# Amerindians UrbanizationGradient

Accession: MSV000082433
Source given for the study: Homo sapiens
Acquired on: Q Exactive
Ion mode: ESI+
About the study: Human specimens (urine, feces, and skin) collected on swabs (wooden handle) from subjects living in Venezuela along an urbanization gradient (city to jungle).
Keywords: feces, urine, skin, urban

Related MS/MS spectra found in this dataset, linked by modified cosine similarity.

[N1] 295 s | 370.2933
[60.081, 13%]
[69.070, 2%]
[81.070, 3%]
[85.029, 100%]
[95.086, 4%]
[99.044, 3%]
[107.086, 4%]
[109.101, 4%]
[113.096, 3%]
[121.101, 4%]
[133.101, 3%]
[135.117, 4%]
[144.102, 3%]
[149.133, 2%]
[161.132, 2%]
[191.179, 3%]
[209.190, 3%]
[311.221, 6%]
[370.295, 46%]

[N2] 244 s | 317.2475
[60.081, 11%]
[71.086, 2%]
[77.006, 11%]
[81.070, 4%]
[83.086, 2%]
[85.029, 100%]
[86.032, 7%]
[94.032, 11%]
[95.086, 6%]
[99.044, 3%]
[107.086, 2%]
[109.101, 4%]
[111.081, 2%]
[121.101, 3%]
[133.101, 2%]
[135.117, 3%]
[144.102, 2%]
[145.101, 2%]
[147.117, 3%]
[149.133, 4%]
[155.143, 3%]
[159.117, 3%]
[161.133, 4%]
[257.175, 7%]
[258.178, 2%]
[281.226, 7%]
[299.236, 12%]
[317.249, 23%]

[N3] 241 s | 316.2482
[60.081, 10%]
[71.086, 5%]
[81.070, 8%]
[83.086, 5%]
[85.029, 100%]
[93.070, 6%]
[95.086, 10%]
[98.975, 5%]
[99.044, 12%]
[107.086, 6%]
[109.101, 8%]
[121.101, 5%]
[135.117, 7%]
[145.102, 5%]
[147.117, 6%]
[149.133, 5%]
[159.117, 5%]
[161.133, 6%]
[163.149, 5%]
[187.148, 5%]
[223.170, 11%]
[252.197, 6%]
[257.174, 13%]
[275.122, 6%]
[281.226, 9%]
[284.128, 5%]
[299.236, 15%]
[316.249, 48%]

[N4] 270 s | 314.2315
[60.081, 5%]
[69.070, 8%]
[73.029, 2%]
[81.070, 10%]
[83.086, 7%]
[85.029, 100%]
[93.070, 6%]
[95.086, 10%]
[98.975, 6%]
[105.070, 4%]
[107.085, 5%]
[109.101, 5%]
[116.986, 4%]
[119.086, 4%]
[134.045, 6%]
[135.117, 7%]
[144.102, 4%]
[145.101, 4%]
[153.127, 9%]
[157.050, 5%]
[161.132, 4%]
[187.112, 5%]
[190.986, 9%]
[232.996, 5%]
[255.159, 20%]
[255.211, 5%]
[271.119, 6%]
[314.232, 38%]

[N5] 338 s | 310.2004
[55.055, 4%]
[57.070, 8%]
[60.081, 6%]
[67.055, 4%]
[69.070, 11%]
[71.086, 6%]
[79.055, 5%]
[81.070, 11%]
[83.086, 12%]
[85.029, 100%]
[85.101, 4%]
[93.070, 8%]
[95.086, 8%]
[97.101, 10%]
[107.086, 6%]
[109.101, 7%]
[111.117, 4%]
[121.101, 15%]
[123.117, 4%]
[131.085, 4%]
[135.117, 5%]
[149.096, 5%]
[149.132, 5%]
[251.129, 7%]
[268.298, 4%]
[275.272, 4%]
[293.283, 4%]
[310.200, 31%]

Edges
N1 - N5: 60.093 (+C4H12)
N1 - N2: 53.046 (+H7NO2)
N1 - N4: 56.062 (+C4H8)
N1 - N3: 54.045 (+C4H6)

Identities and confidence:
N1: Level 3: CAR 14:1 | C21H39NO4 | [M+H]+.
N5: [M+H]+ of CAR 10:3, C17H27NO4 (rule-based lipid annotation).
N2: Best ion formula, uncertain: C21H33O2+.
N4: Level 3: CAR 10:1 | C17H31NO4 | [M+H]+.
N3: [M+H]+ of CAR 10:0, C17H33NO4 (rule-based lipid annotation).
